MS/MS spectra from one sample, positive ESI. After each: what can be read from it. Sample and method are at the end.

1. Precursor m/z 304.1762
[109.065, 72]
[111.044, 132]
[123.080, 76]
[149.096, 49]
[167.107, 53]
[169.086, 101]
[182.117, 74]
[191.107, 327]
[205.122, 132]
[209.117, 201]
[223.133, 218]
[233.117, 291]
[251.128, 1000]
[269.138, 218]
C14H26NO6+; most likely C14H22O6 as [M+NH4]+. No structure assigned. Estimated probability 1.00. It comes off at 4.5 min.
Assigned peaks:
- 109.065 C7H9O+
- 111.044 C6H7O2+
- 149.096 C10H13O+
- 167.107 C10H15O2+
- 169.086 C9H13O3+
- 182.117 C10H16NO2+
- 191.107 C12H15O2+
- 205.122 C13H17O2+ loss of CH9NO4
- 209.117 C12H17O3+ loss of C2H9NO3
- 223.133 C13H19O3+ loss of CH7NO3
- 233.117 C14H17O3+ loss of H9NO3
- 251.128 C14H19O4+ loss of 2 H2O + NH3
- 269.138 C14H21O5+ loss of H2O + NH3

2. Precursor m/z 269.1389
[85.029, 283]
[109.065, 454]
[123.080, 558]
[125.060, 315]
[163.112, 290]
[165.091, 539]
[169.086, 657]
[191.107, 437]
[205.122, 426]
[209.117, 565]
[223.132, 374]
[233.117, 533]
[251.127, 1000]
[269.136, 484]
The ion is C14H21O5+. Estimated probability 1.00. May be an in-source fragment of scan 1. It comes off at 4.5 min.
Assigned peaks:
- 85.029 C4H5O2+
- 109.065 C7H9O+
- 125.060 C7H9O2+
- 163.112 C11H15O+
- 165.091 C10H13O2+
- 169.086 C9H13O3+
- 191.107 C12H15O2+ loss of C2H6O3
- 205.122 C13H17O2+ loss of CH2O2 + H2O
- 209.117 C12H17O3+ loss of C2H4O2
- 223.132 C13H19O3+ loss of CH2O2
- 233.117 C14H17O3+ loss of 2 H2O
- 251.127 C14H19O4+ loss of H2O
- 269.136 precursor

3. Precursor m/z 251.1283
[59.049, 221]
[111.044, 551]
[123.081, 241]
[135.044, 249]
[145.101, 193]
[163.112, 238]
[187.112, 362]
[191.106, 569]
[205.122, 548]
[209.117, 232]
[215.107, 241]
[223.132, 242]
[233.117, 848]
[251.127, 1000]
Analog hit: artemisinin | CC1CCC2C(C)C(=O)OC3OC4(C)CCC1C32OO4 | [M+H-H2O]+ | delta -14.0157 | -CH2. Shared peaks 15, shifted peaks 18. Ion formula C14H19O4+. The scaffold is a hypothesis. Possibly an in-source product of scan 1. It comes off at 4.5 min.
Assigned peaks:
- 111.044 C6H7O2+
- 145.101 C11H13+
- 163.112 C11H15O+ loss of C3H4O3
- 187.112 C13H15O+ loss of CH2O2 + H2O
- 191.106 C12H15O2+ loss of C2H4O2
- 205.122 C13H17O2+ loss of CH2O2
- 215.107 C14H15O2+ loss of 2 H2O
- 223.132 C13H19O3+ loss of CO
- 233.117 C14H17O3+ loss of H2O
- 251.127 precursor

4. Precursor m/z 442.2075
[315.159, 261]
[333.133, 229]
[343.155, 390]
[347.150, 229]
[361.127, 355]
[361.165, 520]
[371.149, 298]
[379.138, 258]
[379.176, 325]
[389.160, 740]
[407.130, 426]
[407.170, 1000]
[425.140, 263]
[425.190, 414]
C21H32NO9+; most likely C21H28O9 as [M+NH4]+. No structure assigned. Estimated probability 0.96. It comes off at 4.5 min.
Assigned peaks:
- 315.159 C19H23O4+
- 333.133 C18H21O6+
- 343.155 C20H23O5+ loss of CH9NO4
- 347.150 C19H23O6+ loss of C2H9NO3
- 361.127 C19H21O7+ loss of C2H11NO2
- 361.165 C20H25O6+ loss of CH7NO3
- 371.149 C21H23O6+ loss of H9NO3
- 379.138 C19H23O8+ loss of C2H9NO
- 379.176 C20H27O7+ loss of CH5NO2
- 389.160 C21H25O7+ loss of 2 H2O + NH3
- 407.170 C21H27O8+ loss of H2O + NH3

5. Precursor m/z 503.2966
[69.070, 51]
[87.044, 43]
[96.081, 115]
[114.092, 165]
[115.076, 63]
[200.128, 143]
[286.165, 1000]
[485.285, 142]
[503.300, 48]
C24H43N2O9+; most likely C24H42N2O9 as [M+H]+. No structure assigned. Estimated probability 0.93. It comes off at 4.5 min.
Assigned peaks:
- 69.070 C5H9+
- 87.044 C4H7O2+
- 96.081 C6H10N+
- 114.092 C6H12NO+
- 115.076 C6H11O2+
- 200.128 C10H18NO3+
- 286.165 C14H24NO5+
- 485.285 C24H41N2O8+ loss of H2O
- 503.300 precursor

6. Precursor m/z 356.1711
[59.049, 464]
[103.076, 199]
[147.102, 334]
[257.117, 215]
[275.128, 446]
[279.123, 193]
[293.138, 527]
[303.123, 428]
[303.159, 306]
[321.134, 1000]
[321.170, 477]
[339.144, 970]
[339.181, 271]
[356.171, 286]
The ion is C17H26NO7+. Estimated probability 1.00. It comes off at 4.6 min.
Assigned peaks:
- 59.049 C3H7O+
- 103.076 C5H11O2+
- 147.102 C7H15O3+
- 257.117 C16H17O3+ loss of CH9NO4
- 275.128 C16H19O4+ loss of CH7NO3
- 279.123 C15H19O5+ loss of C2H7NO2
- 293.138 C16H21O5+ loss of CH5NO2
- 303.123 C17H19O5+ loss of 2 H2O + NH3
- 321.134 C17H21O6+ loss of H2O + NH3
- 339.144 C17H23O7+ loss of NH3
- 356.171 precursor

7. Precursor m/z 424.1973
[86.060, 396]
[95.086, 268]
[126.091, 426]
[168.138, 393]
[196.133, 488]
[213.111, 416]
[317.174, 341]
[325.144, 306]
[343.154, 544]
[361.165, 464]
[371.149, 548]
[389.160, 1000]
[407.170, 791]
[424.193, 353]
The ion is C21H30NO8+. This ion alone may not settle the call. Estimated probability 0.92. It comes off at 4.6 min.
Assigned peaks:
- 86.060 C4H8NO+
- 95.086 C7H11+
- 126.091 C7H12NO+
- 168.138 C10H18NO+
- 196.133 C11H18NO2+
- 317.174 C19H25O4+
- 325.144 C20H21O4+ loss of CH9NO4
- 343.154 C20H23O5+ loss of CH7NO3
- 361.165 C20H25O6+ loss of CH5NO2
- 371.149 C21H23O6+ loss of 2 H2O + NH3
- 389.160 C21H25O7+ loss of H2O + NH3
- 407.170 C21H27O8+ loss of NH3
- 424.193 precursor

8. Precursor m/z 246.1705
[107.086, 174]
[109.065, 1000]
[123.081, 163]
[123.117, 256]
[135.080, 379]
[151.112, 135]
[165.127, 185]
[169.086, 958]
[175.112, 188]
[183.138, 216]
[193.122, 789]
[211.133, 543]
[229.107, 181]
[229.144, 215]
The ion is C12H24NO4+. Estimated probability 1.00. It comes off at 4.6 min.
Assigned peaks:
- 107.086 C8H11+
- 109.065 C7H9O+
- 123.117 C9H15+
- 135.080 C9H11O+
- 151.112 C10H15O+ loss of C2H9NO3
- 165.127 C11H17O+ loss of CH7NO3
- 169.086 C9H13O3+ loss of C3H11NO
- 175.112 C12H15O+ loss of H9NO3
- 183.138 C11H19O2+ loss of CH5NO2
- 193.122 C12H17O2+ loss of 2 H2O + NH3
- 211.133 C12H19O3+ loss of H2O + NH3
- 229.144 C12H21O4+ loss of NH3

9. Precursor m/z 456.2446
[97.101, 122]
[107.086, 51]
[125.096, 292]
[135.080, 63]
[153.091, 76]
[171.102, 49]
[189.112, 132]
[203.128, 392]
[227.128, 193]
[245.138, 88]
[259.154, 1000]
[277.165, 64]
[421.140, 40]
C19H38NO11+; most likely C19H34O11 as [M+NH4]+. No structure assigned. Estimated probability 0.99. It comes off at 4.6 min.
Assigned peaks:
- 97.101 C7H13+
- 107.086 C8H11+
- 125.096 C8H13O+
- 135.080 C9H11O+
- 153.091 C9H13O2+
- 171.102 C9H15O3+
- 189.112 C9H17O4+
- 203.128 C10H19O4+
- 227.128 C12H19O4+
- 245.138 C12H21O5+
- 259.154 C13H23O5+
- 277.165 C13H25O6+

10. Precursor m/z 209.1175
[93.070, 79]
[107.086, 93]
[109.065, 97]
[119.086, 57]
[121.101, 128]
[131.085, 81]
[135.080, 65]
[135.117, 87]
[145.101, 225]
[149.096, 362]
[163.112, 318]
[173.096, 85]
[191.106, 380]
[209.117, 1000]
The ion is C12H17O3+. Estimated probability 1.00. It comes off at 4.6 min.
Assigned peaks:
- 93.070 C7H9+
- 107.086 C8H11+
- 109.065 C7H9O+
- 119.086 C9H11+ loss of C3H6O3
- 131.085 C10H11+ loss of C2H6O3
- 135.080 C9H11O+ loss of C3H6O2
- 135.117 C10H15+ loss of C2H2O3
- 145.101 C11H13+ loss of CH2O2 + H2O
- 149.096 C10H13O+ loss of C2H4O2
- 163.112 C11H15O+ loss of CH2O2
- 173.096 C12H13O+ loss of 2 H2O
- 191.106 C12H15O2+ loss of H2O
- 209.117 precursor

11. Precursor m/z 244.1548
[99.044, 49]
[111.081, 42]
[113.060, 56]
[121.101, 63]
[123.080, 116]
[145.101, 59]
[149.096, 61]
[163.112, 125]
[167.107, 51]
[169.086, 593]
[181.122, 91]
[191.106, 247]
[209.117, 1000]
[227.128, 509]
The ion is C12H22NO4+. Estimated probability 1.00. It comes off at 4.6 min.
Assigned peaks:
- 99.044 C5H7O2+
- 111.081 C7H11O+
- 113.060 C6H9O2+
- 145.101 C11H13+ loss of CH9NO4
- 149.096 C10H13O+ loss of C2H9NO3
- 163.112 C11H15O+ loss of CH7NO3
- 167.107 C10H15O2+ loss of C2H7NO2
- 169.086 C9H13O3+ loss of C3H9NO
- 181.122 C11H17O2+ loss of CH5NO2
- 191.106 C12H15O2+ loss of 2 H2O + NH3
- 209.117 C12H17O3+ loss of H2O + NH3
- 227.128 C12H19O4+ loss of NH3

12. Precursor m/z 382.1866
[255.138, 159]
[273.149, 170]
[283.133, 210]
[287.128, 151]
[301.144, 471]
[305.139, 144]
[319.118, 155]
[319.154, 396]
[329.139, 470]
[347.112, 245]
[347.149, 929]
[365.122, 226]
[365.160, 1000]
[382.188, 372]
The ion is C19H28NO7+. Estimated probability 1.00. It comes off at 4.6 min.
Assigned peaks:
- 255.138 C17H19O2+
- 273.149 C17H21O3+
- 283.133 C18H19O3+ loss of CH9NO4
- 287.128 C17H19O4+ loss of C2H9NO3
- 301.144 C18H21O4+ loss of CH7NO3
- 305.139 C17H21O5+ loss of C2H7NO2
- 319.118 C17H19O6+ loss of C2H9NO
- 319.154 C18H23O5+ loss of CH5NO2
- 329.139 C19H21O5+ loss of 2 H2O + NH3
- 347.149 C19H23O6+ loss of H2O + NH3
- 365.160 C19H25O7+ loss of NH3
- 382.188 precursor

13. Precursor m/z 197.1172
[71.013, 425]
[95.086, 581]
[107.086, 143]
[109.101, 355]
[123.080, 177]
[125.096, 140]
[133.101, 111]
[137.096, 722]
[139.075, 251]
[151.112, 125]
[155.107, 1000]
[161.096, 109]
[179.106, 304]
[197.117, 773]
The ion is C11H17O3+. Estimated probability 1.00. It comes off at 4.6 min.
Assigned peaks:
- 71.013 C3H3O2+
- 95.086 C7H11+
- 107.086 C8H11+ loss of C3H6O3
- 109.101 C8H13+ loss of C3H4O3
- 125.096 C8H13O+ loss of C3H4O2
- 133.101 C10H13+ loss of CH2O2 + H2O
- 137.096 C9H13O+ loss of C2H4O2
- 139.075 C8H11O2+ loss of C3H6O
- 151.112 C10H15O+ loss of CH2O2
- 155.107 C9H15O2+ loss of C2H2O
- 161.096 C11H13O+ loss of 2 H2O
- 179.106 C11H15O2+ loss of H2O
- 197.117 precursor

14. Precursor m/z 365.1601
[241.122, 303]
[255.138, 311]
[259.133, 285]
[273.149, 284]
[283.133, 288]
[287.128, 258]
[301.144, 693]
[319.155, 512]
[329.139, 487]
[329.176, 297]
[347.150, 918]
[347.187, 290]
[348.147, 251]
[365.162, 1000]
The ion is C19H25O7+. Estimated probability 1.00. It comes off at 4.6 min.
Assigned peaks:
- 241.122 C16H17O2+
- 255.138 C17H19O2+
- 259.133 C16H19O3+
- 273.149 C17H21O3+ loss of C2H4O4
- 283.133 C18H19O3+ loss of CH6O4
- 287.128 C17H19O4+ loss of C2H6O3
- 301.144 C18H21O4+ loss of CH2O2 + H2O
- 319.155 C18H23O5+ loss of CH2O2
- 329.139 C19H21O5+ loss of 2 H2O
- 347.150 C19H23O6+ loss of H2O
- 365.162 precursor

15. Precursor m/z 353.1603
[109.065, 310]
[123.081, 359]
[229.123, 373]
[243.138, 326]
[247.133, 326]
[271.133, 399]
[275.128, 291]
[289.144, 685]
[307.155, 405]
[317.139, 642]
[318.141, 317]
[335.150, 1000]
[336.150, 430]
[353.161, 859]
The ion is C18H25O7+. Estimated probability 1.00. It comes off at 4.6 min.
Assigned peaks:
- 109.065 C7H9O+
- 229.123 C15H17O2+
- 243.138 C16H19O2+
- 247.133 C15H19O3+
- 271.133 C17H19O3+ loss of CH6O4
- 275.128 C16H19O4+ loss of C2H6O3
- 289.144 C17H21O4+ loss of CH2O2 + H2O
- 307.155 C17H23O5+ loss of CH2O2
- 317.139 C18H21O5+ loss of 2 H2O
- 335.150 C18H23O6+ loss of H2O
- 353.161 precursor

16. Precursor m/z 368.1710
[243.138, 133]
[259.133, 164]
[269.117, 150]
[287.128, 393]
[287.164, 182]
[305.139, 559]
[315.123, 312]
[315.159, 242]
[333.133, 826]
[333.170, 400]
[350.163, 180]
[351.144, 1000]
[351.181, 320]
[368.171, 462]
The ion is C18H26NO7+. Estimated probability 1.00. It comes off at 4.6 min.
Assigned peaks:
- 243.138 C16H19O2+
- 259.133 C16H19O3+
- 269.117 C17H17O3+ loss of CH9NO4
- 287.128 C17H19O4+ loss of CH7NO3
- 305.139 C17H21O5+ loss of CH5NO2
- 315.123 C18H19O5+ loss of 2 H2O + NH3
- 333.133 C18H21O6+ loss of H2O + NH3
- 351.144 C18H23O7+ loss of NH3
- 368.171 precursor

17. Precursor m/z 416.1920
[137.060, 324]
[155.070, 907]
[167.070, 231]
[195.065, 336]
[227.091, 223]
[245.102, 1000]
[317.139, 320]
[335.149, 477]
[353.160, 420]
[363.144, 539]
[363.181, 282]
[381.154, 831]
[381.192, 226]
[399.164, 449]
C19H30NO9+; most likely C19H26O9 as [M+NH4]+. No structure assigned. Estimated probability 0.89. It comes off at 4.6 min.
Assigned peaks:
- 137.060 C8H9O2+
- 155.070 C8H11O3+
- 167.070 C9H11O3+
- 195.065 C10H11O4+
- 227.091 C11H15O5+
- 245.102 C11H17O6+
- 317.139 C18H21O5+ loss of CH9NO4
- 335.149 C18H23O6+ loss of CH7NO3
- 353.160 C18H25O7+ loss of CH5NO2
- 363.144 C19H23O7+ loss of 2 H2O + NH3
- 381.154 C19H25O8+ loss of H2O + NH3
- 399.164 C19H27O9+ loss of NH3

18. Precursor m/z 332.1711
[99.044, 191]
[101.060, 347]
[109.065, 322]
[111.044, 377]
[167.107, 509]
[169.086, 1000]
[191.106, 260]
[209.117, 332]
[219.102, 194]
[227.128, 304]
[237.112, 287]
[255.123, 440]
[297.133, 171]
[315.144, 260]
C15H26NO7+; most likely C15H22O7 as [M+NH4]+. No structure assigned. Estimated probability 0.95. It comes off at 4.7 min.
Assigned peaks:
- 99.044 C5H7O2+
- 101.060 C5H9O2+
- 109.065 C7H9O+
- 111.044 C6H7O2+
- 167.107 C10H15O2+
- 169.086 C9H13O3+
- 191.106 C12H15O2+
- 209.117 C12H17O3+
- 219.102 C13H15O3+
- 227.128 C12H19O4+
- 237.112 C13H17O4+ loss of C2H9NO3
- 255.123 C13H19O5+ loss of C2H7NO2
- 297.133 C15H21O6+ loss of H2O + NH3
- 315.144 C15H23O7+ loss of NH3

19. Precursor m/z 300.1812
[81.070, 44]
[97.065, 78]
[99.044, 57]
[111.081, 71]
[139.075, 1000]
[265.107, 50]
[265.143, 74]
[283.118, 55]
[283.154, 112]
C15H26NO5+; most likely C15H22O5 as [M+NH4]+. No structure assigned. Estimated probability 0.97. It comes off at 4.7 min.
Assigned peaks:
- 81.070 C6H9+
- 97.065 C6H9O+
- 99.044 C5H7O2+
- 111.081 C7H11O+
- 139.075 C8H11O2+
- 265.143 C15H21O4+ loss of H2O + NH3
- 283.154 C15H23O5+ loss of NH3

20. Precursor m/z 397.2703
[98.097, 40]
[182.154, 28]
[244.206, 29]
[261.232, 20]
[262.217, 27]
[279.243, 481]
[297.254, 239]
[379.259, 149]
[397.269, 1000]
Tentative composition C21H37N2O5+. Estimated probability 0.57. It comes off at 4.7 min.
Assigned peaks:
- 98.097 C6H12N+
- 182.154 C11H20NO+
- 244.206 C17H26N+
- 261.232 C17H29N2+
- 262.217 C17H28NO+
- 279.243 C17H31N2O+
- 297.254 C17H33N2O2+
- 379.259 C21H35N2O4+ loss of H2O
- 397.269 precursor

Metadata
Source given for the study: environmental samples
Mass spectrometer: Q Exactive
Preparation in this study: Seawater (200 L) filtered, acidified, solid phase extracted (PPL), eluted; analysed by LC-MS/MS in positive mode, data-dependent acquisition, Q Exactive.
Setting: pier surface seawater
Method: positive mode, MS2 DDA, Q Exactive
Extract: solid phase extraction (PPL)
Material: surface seawater dissolved organic matter
Data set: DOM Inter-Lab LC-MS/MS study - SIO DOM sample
